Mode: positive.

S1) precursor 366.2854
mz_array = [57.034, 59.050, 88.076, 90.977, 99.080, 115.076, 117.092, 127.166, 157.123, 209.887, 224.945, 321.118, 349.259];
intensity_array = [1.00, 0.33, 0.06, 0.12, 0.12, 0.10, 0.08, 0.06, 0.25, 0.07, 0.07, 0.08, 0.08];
assignment = ["C3H5O+", "C3H7O+", "", "", "C6H11O+", "C6H11O2+", "C6H13O2+", "", "C9H17O2+", "", "", "", "C18H37O6+ (NH3 lost)"]
What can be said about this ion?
C18H40NO6+; most likely C18H36O6 as [M+NH4]+. No structure assigned. Eluted at 251 s.
Candidates for C18H36O6 [M+NH4]+, with the chance of each: C=CCOCC(C)OCC(C)OCC(C)OCC(C)OCC(C)O 38%; C=CCOC(C)COC(C)COC(C)COC(C)COC(C)CO 17%; CC1COC(C)COC(C)COC(C)COC(C)COC(C)CO1 16%; other 29%

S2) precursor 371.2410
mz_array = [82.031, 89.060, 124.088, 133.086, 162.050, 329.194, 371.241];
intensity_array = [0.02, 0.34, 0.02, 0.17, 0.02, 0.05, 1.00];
assignment = ["", "C4H9O2+", "", "C6H13O3+", "", "C15H30NaO6+ (C3H6 lost)", "C18H36NaO6+ precursor"]
What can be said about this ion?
C18H36NaO6+; most likely C18H36O6 as [M+Na]+. No structure assigned. Another ion of the same compound would help confirm this. Eluted at 252 s.

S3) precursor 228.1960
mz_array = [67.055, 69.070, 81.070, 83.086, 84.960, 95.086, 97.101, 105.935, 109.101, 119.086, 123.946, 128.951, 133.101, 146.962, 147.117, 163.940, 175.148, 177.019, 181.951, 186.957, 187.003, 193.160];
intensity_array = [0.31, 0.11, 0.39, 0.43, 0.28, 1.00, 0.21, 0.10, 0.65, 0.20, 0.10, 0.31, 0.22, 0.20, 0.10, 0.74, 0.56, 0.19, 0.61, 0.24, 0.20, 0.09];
assignment = ["C5H7+", "C5H9+", "C6H9+", "C6H11+", "", "C7H11+", "C7H13+", "", "C8H13+", "C9H11+", "", "", "C10H13+ (C3H13NO2 lost)", "", "C11H15+ (C2H11NO2 lost)", "", "C13H19+ (2 H2O + NH3 lost)", "", "", "", "", "C13H21O+ (H2O + NH3 lost)"]
Which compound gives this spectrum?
Ion formula C13H26NO2+; adduct and structure open. Eluted at 253 s.

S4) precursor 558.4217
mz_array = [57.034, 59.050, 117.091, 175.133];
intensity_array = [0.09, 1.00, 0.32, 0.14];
assignment = ["C3H5O+", "C3H7O+", "C6H13O2+", "C9H19O3+"]
What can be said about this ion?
C27H56O10, seen as [M+NH4]+; assigned to PPG (9), CC(O)COC(C)COC(C)COC(C)COC(C)COC(C)COC(C)COC(C)COC(C)CO. Eluted at 255 s.
Candidates for C27H56O10 [M+NH4]+, with the chance of each: PPG (9), CC(O)COC(C)COC(C)COC(C)COC(C)COC(C)COC(C)COC(C)COC(C)CO 97%; other 3%

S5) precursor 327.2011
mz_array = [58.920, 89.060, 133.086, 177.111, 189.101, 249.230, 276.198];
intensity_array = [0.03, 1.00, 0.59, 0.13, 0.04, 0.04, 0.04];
assignment = ["", "C4H9O2+", "C6H13O3+", "", "", "", ""]
Identity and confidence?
heptaethylene glycol, OCCOCCOCCOCCOCCOCCOCCO or a close isomer (C14H30O8, [M+H]+). Likely class: Organooxygen compounds. Eluted at 261 s.
Candidates for C14H30O8 [M+H]+, with the chance of each: heptaethylene glycol, OCCOCCOCCOCCOCCOCCOCCO 48%; other 52%

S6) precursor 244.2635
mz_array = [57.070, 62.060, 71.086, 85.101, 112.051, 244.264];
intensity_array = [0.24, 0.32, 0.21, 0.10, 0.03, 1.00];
assignment = ["C4H9+", "C2H8NO+", "C5H11+", "C6H13+", "", "C15H34NO+ precursor"]
What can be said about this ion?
C15H34NO+; most likely C15H33NO as [M+H]+. No structure assigned. Eluted at 262 s.
Candidates for C15H33NO [M+H]+, with the chance of each: 2-(tridecan-2-ylamino)ethanol, CCCCCCCCCCCC(C)NCCO 16%; other 84%

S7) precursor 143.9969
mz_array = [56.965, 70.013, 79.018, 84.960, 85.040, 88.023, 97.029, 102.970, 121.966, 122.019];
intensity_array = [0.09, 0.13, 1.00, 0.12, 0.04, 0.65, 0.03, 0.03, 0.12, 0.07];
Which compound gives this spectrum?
No annotation. Eluted at 263 s.

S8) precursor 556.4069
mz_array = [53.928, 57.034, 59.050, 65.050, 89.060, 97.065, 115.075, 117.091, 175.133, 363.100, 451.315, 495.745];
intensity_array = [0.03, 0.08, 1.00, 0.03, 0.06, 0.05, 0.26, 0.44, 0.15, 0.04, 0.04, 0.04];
assignment = ["", "C3H5O+", "C3H7O+", "", "C4H9O2+", "C6H9O+", "C6H11O2+", "C6H13O2+", "C9H19O3+", "", "", ""]
Which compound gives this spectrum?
C27H58NO10+; most likely C27H54O10 as [M+NH4]+. No structure assigned. Eluted at 264 s.
Candidates for C27H54O10 [M+NH4]+, with the chance of each: CC(O)COC(C)COC(C)COC(C)COC(C)COC(C)COC(C)COC(C)COCC1CO1 (in silico) 11%; CC(CO)OCC(C)OCC(C)OCC(C)OCC(C)OCC(C)OCC(C)OCC(C)OCC1CO1 (in silico) 3%; other 86%

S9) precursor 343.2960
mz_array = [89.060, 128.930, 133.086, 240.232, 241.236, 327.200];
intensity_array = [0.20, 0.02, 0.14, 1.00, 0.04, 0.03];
assignment = ["", "", "", "C15H30NO+", "", ""]
What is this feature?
Ion formula C19H39N2O3+; adduct and structure open. Likely class: Carboxylic acids and derivatives. Eluted at 265 s.

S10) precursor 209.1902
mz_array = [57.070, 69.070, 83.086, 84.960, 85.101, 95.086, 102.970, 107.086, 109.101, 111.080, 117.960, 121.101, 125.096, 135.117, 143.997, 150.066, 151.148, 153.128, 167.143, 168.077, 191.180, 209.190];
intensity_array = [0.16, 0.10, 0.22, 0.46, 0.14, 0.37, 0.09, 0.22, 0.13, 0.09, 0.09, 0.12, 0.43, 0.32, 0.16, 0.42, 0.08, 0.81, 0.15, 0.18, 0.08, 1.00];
assignment = ["C4H9+", "C5H9+", "C6H11+", "", "C6H13+", "C7H11+", "", "C8H11+", "C8H13+", "C7H11O+ (C7H14 lost)", "", "C9H13+ (C5H12O lost)", "C8H13O+ (C6H12 lost)", "C10H15+ (C4H10O lost)", "", "", "C11H19+ (C3H6O lost)", "C10H17O+ (C4H8 lost)", "C11H19O+ (C3H6 lost)", "", "C14H23+ (H2O lost)", "C14H25O+ precursor"]
Annotation?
Ion formula C14H25O+; adduct and structure open. Eluted at 274 s.
Candidates for C14H26O2 [M+H-H2O]+, with the chance of each: 2,4,7,9-Tetramethyl-5-decyne-4,7-diol, CC(C)CC(C)(O)C#CC(C)(O)CC(C)C 29%; other 71%

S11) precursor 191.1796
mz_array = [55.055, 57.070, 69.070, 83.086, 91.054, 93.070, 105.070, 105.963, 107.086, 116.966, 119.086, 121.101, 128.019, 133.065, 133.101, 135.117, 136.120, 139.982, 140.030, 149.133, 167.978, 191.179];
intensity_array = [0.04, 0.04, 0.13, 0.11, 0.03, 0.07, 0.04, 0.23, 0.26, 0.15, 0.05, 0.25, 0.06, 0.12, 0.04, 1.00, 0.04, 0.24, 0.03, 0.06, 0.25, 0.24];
assignment = ["", "C4H9+", "C5H9+", "C6H11+", "", "C7H9+ (C7H14 lost)", "", "", "C8H11+ (C6H12 lost)", "", "C9H11+ (C5H12 lost)", "C9H13+ (C5H10 lost)", "", "", "", "C10H15+ (C4H8 lost)", "", "", "", "C11H17+ (C3H6 lost)", "", "C14H23+ precursor"]
Annotation?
Ion formula C14H23+; adduct and structure open. Eluted at 274 s.
Candidates for C14H24O [M+H-H2O]+, with the chance of each: CC(C)=CC1(O)C2(C)CCC(C2)C1(C)C 8%; 2-methyl-4-(2,6,6-trimethylcyclohexen-1-yl)but-3-en-2-ol, CC1=C(C=CC(C)(C)O)C(C)(C)CCC1 4%; 1,2,3,3,5,6-hexamethylbicyclo[2.2.2]oct-5-en-2-ol, CC1=C(C)C2(C)CCC1C(C)(C)C2(C)O 3%; other 85%

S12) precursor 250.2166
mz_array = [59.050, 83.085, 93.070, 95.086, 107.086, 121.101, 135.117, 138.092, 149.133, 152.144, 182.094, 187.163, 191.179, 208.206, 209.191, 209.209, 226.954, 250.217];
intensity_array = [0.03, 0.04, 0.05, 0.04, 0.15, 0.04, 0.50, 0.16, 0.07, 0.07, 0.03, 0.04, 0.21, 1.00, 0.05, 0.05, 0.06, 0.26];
assignment = ["", "C6H11+", "C7H9+", "C7H11+", "C8H11+", "", "C10H15+", "C8H12NO+", "C11H17+", "C10H18N+ (C6H10O lost)", "", "", "C14H23+ (C2H5NO lost)", "C14H26N+ (C2H2O lost)", "C14H25O+ (C2H3N lost)", "", "", "C16H28NO+ precursor"]
Which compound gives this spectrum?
Ion formula C16H28NO+; adduct and structure open. Eluted at 275 s.

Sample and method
Mass spectrometer: Q Exactive
Preparation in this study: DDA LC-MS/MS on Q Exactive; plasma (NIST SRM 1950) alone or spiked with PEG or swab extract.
Method: DDA, Q Exactive
Run type: standard
Material: polyethylene glycol
Data set: KendrickMassFilter EvaluationDataset PUBLIC
